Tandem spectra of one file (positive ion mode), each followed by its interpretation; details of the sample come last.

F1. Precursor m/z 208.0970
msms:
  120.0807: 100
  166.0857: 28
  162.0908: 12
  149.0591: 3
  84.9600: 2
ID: N-acetylphenylalanine, C11H13NO3, [M+H]+, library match (level 2). SMILES CC(=O)NC(Cc1ccccc1)C(=O)O. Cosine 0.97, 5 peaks. RT 49.5 min.
Fragment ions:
- 120.0807 = C8H10N+ phenylalanine immonium
- 149.0591 = C9H9O2+ (piece *C(Cc1ccccc1)C(=O)O)
- 162.0908 = C10H12NO+ (loss of CH2O2)
- 166.0857 = C9H12NO2+ (loss of C2H2O)

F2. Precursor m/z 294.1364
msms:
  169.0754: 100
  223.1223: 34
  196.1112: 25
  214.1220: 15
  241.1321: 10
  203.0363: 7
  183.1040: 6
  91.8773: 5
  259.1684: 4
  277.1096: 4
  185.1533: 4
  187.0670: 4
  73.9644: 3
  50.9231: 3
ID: Not annotated. RT 49.5 min.

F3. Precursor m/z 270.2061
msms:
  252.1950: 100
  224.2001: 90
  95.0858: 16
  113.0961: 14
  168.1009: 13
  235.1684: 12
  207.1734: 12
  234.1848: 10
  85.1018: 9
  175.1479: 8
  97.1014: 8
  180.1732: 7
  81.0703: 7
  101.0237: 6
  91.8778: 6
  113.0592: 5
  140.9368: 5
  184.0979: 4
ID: C15H28NO3+; most likely C15H27NO3 as [M+H]+. No structure assigned. RT 49.5 min.
Fragment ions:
- 81.0703 = C6H9+ (loss of C9H19NO3)
- 85.1018 = C6H13+ (loss of C9H15NO3)
- 95.0858 = C7H11+ (loss of C8H17NO3)
- 97.1014 = C7H13+ (loss of C8H15NO3)
- 101.0237 = C4H5O3+ (loss of C11H23N)
- 113.0592 = C6H9O2+ (loss of C9H19NO)
- 113.0961 = C7H13O+ (loss of C8H15NO2)
- 168.1009 = C9H14NO2+ (loss of C6H14O)
- 175.1479 = C13H19+ (loss of C2H9NO3)
- 180.1732 = C12H22N+ (loss of C3H6O3)
- 207.1734 = C14H23O+ (loss of CH5NO2)
- 224.2001 = C14H26NO+ (loss of CH2O2)
- 234.1848 = C15H24NO+ (loss of 2 H2O)
- 235.1684 = C15H23O2+ (loss of H2O + NH3)
- 252.1950 = C15H26NO2+ (loss of H2O)

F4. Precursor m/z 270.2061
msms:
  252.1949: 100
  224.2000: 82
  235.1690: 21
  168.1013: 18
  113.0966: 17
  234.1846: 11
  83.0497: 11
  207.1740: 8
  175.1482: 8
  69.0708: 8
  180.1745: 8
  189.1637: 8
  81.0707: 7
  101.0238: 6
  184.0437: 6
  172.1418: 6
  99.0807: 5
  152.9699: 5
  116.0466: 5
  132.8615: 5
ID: C15H28NO3+; most likely C15H27NO3 as [M+H]+. No structure assigned. RT 49.5 min.
Fragment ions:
- 81.0707 = C6H9+ (loss of C9H19NO3)
- 83.0497 = C5H7O+ (loss of C10H21NO2)
- 99.0807 = C6H11O+ (loss of C9H17NO2)
- 101.0238 = C4H5O3+ (loss of C11H23N)
- 113.0966 = C7H13O+ (loss of C8H15NO2)
- 168.1013 = C9H14NO2+ (loss of C6H14O)
- 175.1482 = C13H19+ (loss of C2H9NO3)
- 180.1745 = C12H22N+ (loss of C3H6O3)
- 189.1637 = C14H21+ (loss of CH7NO3)
- 207.1740 = C14H23O+ (loss of CH5NO2)
- 224.2000 = C14H26NO+ (loss of CH2O2)
- 234.1846 = C15H24NO+ (loss of 2 H2O)
- 235.1690 = C15H23O2+ (loss of H2O + NH3)
- 252.1949 = C15H26NO2+ (loss of H2O)

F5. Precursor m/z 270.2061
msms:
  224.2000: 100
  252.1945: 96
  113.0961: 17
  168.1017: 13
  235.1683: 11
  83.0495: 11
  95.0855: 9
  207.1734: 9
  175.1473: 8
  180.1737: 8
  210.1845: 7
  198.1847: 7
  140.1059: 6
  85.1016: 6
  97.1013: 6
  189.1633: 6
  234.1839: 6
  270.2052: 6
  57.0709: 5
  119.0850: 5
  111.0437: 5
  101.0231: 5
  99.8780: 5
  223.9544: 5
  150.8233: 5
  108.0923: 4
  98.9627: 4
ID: C15H28NO3+; most likely C15H27NO3 as [M+H]+. No structure assigned. RT 49.5 min.
Fragment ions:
- 83.0495 = C5H7O+ (loss of C10H21NO2)
- 85.1016 = C6H13+ (loss of C9H15NO3)
- 95.0855 = C7H11+ (loss of C8H17NO3)
- 97.1013 = C7H13+ (loss of C8H15NO3)
- 101.0231 = C4H5O3+ (loss of C11H23N)
- 111.0437 = C6H7O2+ (loss of C9H21NO)
- 113.0961 = C7H13O+ (loss of C8H15NO2)
- 119.0850 = C9H11+ (loss of C6H17NO3)
- 140.1059 = C8H14NO+ (loss of C7H14O2)
- 168.1017 = C9H14NO2+ (loss of C6H14O)
- 175.1473 = C13H19+ (loss of C2H9NO3)
- 180.1737 = C12H22N+ (loss of C3H6O3)
- 189.1633 = C14H21+ (loss of CH7NO3)
- 198.1847 = C12H24NO+ (loss of C3H4O2)
- 207.1734 = C14H23O+ (loss of CH5NO2)
- 210.1845 = C13H24NO+ (loss of C2H4O2)
- 224.2000 = C14H26NO+ (loss of CH2O2)
- 234.1839 = C15H24NO+ (loss of 2 H2O)
- 235.1683 = C15H23O2+ (loss of H2O + NH3)
- 252.1945 = C15H26NO2+ (loss of H2O)
- 270.2052 = C15H28NO3+ (precursor)

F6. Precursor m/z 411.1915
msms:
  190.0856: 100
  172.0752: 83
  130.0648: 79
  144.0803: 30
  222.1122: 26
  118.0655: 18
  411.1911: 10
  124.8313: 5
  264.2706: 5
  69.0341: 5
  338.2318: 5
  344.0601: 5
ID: The ion is C23H27N2O5+. RT 49.6 min.
Fragment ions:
- 69.0341 = C4H5O+
- 118.0655 = C8H8N+
- 130.0648 = C9H8N+
- 144.0803 = C10H10N+
- 172.0752 = C11H10NO+
- 190.0856 = C11H12NO2+
- 222.1122 = C12H16NO3+ (loss of C11H11NO2)
- 411.1911 = C23H27N2O5+ (precursor)

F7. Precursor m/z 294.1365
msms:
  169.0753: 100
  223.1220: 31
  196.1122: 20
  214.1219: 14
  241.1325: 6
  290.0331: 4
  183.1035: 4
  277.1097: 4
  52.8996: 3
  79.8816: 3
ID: No confident match or formula. RT 49.6 min.

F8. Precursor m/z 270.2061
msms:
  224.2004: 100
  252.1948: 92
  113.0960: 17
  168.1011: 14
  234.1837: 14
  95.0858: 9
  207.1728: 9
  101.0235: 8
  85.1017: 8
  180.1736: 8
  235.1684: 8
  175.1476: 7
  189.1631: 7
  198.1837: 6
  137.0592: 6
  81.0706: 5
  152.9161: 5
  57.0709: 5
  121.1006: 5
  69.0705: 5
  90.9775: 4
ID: C15H28NO3+; most likely C15H27NO3 as [M+H]+. No structure assigned. RT 49.6 min.
Fragment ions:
- 69.0705 = C5H9+
- 81.0706 = C6H9+ (loss of C9H19NO3)
- 85.1017 = C6H13+ (loss of C9H15NO3)
- 95.0858 = C7H11+ (loss of C8H17NO3)
- 101.0235 = C4H5O3+ (loss of C11H23N)
- 113.0960 = C7H13O+ (loss of C8H15NO2)
- 121.1006 = C9H13+ (loss of C6H15NO3)
- 137.0592 = C8H9O2+ (loss of C7H19NO)
- 168.1011 = C9H14NO2+ (loss of C6H14O)
- 175.1476 = C13H19+ (loss of C2H9NO3)
- 180.1736 = C12H22N+ (loss of C3H6O3)
- 189.1631 = C14H21+ (loss of CH7NO3)
- 198.1837 = C12H24NO+ (loss of C3H4O2)
- 207.1728 = C14H23O+ (loss of CH5NO2)
- 224.2004 = C14H26NO+ (loss of CH2O2)
- 234.1837 = C15H24NO+ (loss of 2 H2O)
- 235.1684 = C15H23O2+ (loss of H2O + NH3)
- 252.1948 = C15H26NO2+ (loss of H2O)

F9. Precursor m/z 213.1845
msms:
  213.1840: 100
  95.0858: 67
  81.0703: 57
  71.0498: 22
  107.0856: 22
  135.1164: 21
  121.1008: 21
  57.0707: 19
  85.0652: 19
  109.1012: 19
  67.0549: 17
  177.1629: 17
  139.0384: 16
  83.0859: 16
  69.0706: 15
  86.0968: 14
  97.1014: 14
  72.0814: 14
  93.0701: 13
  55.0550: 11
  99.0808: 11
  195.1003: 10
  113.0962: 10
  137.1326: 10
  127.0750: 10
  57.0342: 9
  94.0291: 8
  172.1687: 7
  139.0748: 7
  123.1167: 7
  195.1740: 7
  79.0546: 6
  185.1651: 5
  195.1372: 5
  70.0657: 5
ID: The ion is best explained as C13H25O2+. RT 49.6 min.
Fragment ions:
- 55.0550 = C4H7+ (loss of C9H18O2)
- 57.0342 = C3H5O+ (loss of C10H20O)
- 57.0707 = C4H9+ (loss of C9H16O2)
- 67.0549 = C5H7+ (loss of C8H18O2)
- 69.0706 = C5H9+ (loss of C8H16O2)
- 71.0498 = C4H7O+ (loss of C9H18O)
- 79.0546 = C6H7+ (loss of C7H18O2)
- 81.0703 = C6H9+ (loss of C7H16O2)
- 83.0859 = C6H11+ (loss of C7H14O2)
- 85.0652 = C5H9O+ (loss of C8H16O)
- 93.0701 = C7H9+ (loss of C6H16O2)
- 95.0858 = C7H11+ (loss of C6H14O2)
- 97.1014 = C7H13+ (loss of C6H12O2)
- 99.0808 = C6H11O+ (loss of C7H14O)
- 107.0856 = C8H11+ (loss of C5H14O2)
- 109.1012 = C8H13+ (loss of C5H12O2)
- 113.0962 = C7H13O+ (loss of C6H12O)
- 123.1167 = C9H15+ (loss of C4H10O2)
- 127.0750 = C7H11O2+ (loss of C6H14)
- 135.1164 = C10H15+ (loss of C3H10O2)
- 137.1326 = C10H17+ (loss of C3H8O2)
- 177.1629 = C13H21+ (loss of 2 H2O)
- 195.1740 = C13H23O+ (loss of H2O)
- 213.1840 = C13H25O2+ (precursor)

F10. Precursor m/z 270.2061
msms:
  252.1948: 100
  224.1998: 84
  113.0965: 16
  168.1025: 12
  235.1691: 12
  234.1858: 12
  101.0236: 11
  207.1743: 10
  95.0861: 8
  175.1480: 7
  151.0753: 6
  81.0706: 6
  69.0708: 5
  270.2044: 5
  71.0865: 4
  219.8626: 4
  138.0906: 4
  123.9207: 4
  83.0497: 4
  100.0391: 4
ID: C15H28NO3+; most likely C15H27NO3 as [M+H]+. No structure assigned. RT 49.6 min.
Fragment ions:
- 81.0706 = C6H9+ (loss of C9H19NO3)
- 83.0497 = C5H7O+ (loss of C10H21NO2)
- 95.0861 = C7H11+ (loss of C8H17NO3)
- 101.0236 = C4H5O3+ (loss of C11H23N)
- 113.0965 = C7H13O+ (loss of C8H15NO2)
- 138.0906 = C8H12NO+ (loss of C7H16O2)
- 168.1025 = C9H14NO2+ (loss of C6H14O)
- 175.1480 = C13H19+ (loss of C2H9NO3)
- 207.1743 = C14H23O+ (loss of CH5NO2)
- 224.1998 = C14H26NO+ (loss of CH2O2)
- 234.1858 = C15H24NO+ (loss of 2 H2O)
- 235.1691 = C15H23O2+ (loss of H2O + NH3)
- 252.1948 = C15H26NO2+ (loss of H2O)
- 270.2044 = C15H28NO3+ (precursor)

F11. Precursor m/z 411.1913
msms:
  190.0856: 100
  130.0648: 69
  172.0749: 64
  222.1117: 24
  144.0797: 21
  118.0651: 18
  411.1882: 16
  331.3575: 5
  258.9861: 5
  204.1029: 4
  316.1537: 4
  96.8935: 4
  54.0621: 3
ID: The ion is C23H27N2O5+. RT 49.6 min.
Fragment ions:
- 118.0651 = C8H8N+
- 130.0648 = C9H8N+
- 144.0797 = C10H10N+
- 172.0749 = C11H10NO+
- 190.0856 = C11H12NO2+
- 222.1117 = C12H16NO3+ (loss of C11H11NO2)
- 316.1537 = C18H22NO4+ (loss of C5H5NO)
- 411.1882 = C23H27N2O5+ (precursor)

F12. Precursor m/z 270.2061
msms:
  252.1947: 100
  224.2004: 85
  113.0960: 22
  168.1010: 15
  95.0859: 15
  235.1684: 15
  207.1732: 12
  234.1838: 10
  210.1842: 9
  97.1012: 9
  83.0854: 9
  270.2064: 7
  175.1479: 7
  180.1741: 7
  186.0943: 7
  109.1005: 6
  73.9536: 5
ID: C15H28NO3+; most likely C15H27NO3 as [M+H]+. No structure assigned. RT 49.6 min.
Fragment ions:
- 83.0854 = C6H11+ (loss of C9H17NO3)
- 95.0859 = C7H11+ (loss of C8H17NO3)
- 97.1012 = C7H13+ (loss of C8H15NO3)
- 109.1005 = C8H13+ (loss of C7H15NO3)
- 113.0960 = C7H13O+ (loss of C8H15NO2)
- 168.1010 = C9H14NO2+ (loss of C6H14O)
- 175.1479 = C13H19+ (loss of C2H9NO3)
- 180.1741 = C12H22N+ (loss of C3H6O3)
- 207.1732 = C14H23O+ (loss of CH5NO2)
- 210.1842 = C13H24NO+ (loss of C2H4O2)
- 224.2004 = C14H26NO+ (loss of CH2O2)
- 234.1838 = C15H24NO+ (loss of 2 H2O)
- 235.1684 = C15H23O2+ (loss of H2O + NH3)
- 252.1947 = C15H26NO2+ (loss of H2O)
- 270.2064 = C15H28NO3+ (precursor)

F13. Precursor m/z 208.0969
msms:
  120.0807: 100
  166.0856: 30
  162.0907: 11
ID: Neutral formula C11H13NO3 ([M+H]+); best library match N-acetylphenylalanine, SMILES CC(=O)NC(Cc1ccccc1)C(=O)O. RT 49.6 min.
Fragment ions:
- 120.0807 = C8H10N+ phenylalanine immonium
- 162.0907 = C10H12NO+ (loss of CH2O2)
- 166.0856 = C9H12NO2+ (loss of C2H2O)

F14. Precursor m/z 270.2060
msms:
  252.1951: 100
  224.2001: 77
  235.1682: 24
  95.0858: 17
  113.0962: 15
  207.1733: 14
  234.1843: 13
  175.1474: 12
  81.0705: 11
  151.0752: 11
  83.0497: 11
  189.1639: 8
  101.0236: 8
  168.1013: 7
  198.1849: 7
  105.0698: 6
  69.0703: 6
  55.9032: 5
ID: C15H28NO3+; most likely C15H27NO3 as [M+H]+. No structure assigned. RT 49.6 min.
Fragment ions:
- 69.0703 = C5H9+
- 81.0705 = C6H9+ (loss of C9H19NO3)
- 83.0497 = C5H7O+ (loss of C10H21NO2)
- 95.0858 = C7H11+ (loss of C8H17NO3)
- 101.0236 = C4H5O3+ (loss of C11H23N)
- 105.0698 = C8H9+ (loss of C7H19NO3)
- 113.0962 = C7H13O+ (loss of C8H15NO2)
- 168.1013 = C9H14NO2+ (loss of C6H14O)
- 175.1474 = C13H19+ (loss of C2H9NO3)
- 189.1639 = C14H21+ (loss of CH7NO3)
- 198.1849 = C12H24NO+ (loss of C3H4O2)
- 207.1733 = C14H23O+ (loss of CH5NO2)
- 224.2001 = C14H26NO+ (loss of CH2O2)
- 234.1843 = C15H24NO+ (loss of 2 H2O)
- 235.1682 = C15H23O2+ (loss of H2O + NH3)
- 252.1951 = C15H26NO2+ (loss of H2O)

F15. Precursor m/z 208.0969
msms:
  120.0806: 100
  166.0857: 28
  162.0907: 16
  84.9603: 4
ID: N-acetylphenylalanine, C11H13NO3, [M+H]+, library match (level 2). SMILES CC(=O)NC(Cc1ccccc1)C(=O)O Regioisomers cannot be ruled out by MS2. RT 49.6 min.
Fragment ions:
- 120.0806 = C8H10N+ phenylalanine immonium
- 162.0907 = C10H12NO+ (loss of CH2O2)
- 166.0857 = C9H12NO2+ (loss of C2H2O)

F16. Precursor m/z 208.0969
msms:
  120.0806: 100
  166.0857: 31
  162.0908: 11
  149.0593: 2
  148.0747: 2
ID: N-acetylphenylalanine, C11H13NO3, [M+H]+, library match (level 2). SMILES CC(=O)NC(Cc1ccccc1)C(=O)O. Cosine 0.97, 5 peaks. RT 49.7 min.
Fragment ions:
- 120.0806 = C8H10N+ phenylalanine immonium
- 149.0593 = C9H9O2+ (piece *C(Cc1ccccc1)C(=O)O)
- 162.0908 = C10H12NO+ (loss of CH2O2)
- 166.0857 = C9H12NO2+ (loss of C2H2O)

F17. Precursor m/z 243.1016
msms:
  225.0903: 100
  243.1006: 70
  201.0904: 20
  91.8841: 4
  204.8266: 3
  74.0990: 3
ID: C15H15O3+; most likely C15H14O3 as [M+H]+. No structure assigned. RT 49.7 min.
Fragment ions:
- 201.0904 = C13H13O2+ (loss of C2H2O)
- 225.0903 = C15H13O2+ (loss of H2O)
- 243.1006 = C15H15O3+ (precursor)
Candidates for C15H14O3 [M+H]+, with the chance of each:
- alpha-Lapachone, CC1(C)CCC2=C(O1)C(=O)c1ccccc1C2=O: 11%
- 3,3-dimethyl-2,4-dihydrobenzo[g]chromene-5,10-dione, CC1(C)COC2=C(C1)C(=O)c1ccccc1C2=O: 4%
- something else: 85%

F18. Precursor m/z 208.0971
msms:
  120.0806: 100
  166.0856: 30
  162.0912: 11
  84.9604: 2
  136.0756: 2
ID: [M+H]+ of N-acetylphenylalanine (C11H13NO3); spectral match. CC(=O)NC(Cc1ccccc1)C(=O)O. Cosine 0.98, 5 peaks. RT 49.7 min.
Fragment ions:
- 120.0806 = C8H10N+ phenylalanine immonium
- 162.0912 = C10H12NO+ (loss of CH2O2)
- 166.0856 = C9H12NO2+ (loss of C2H2O)

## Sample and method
Species: Streptomyces coelicolor
MS platform: Diones UltiMate 3000
Study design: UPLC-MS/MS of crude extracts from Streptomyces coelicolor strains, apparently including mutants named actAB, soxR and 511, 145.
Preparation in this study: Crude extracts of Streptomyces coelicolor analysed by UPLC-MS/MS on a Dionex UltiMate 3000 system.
Data set: Streptomyces data August 2019
Keywords: Streptomyces
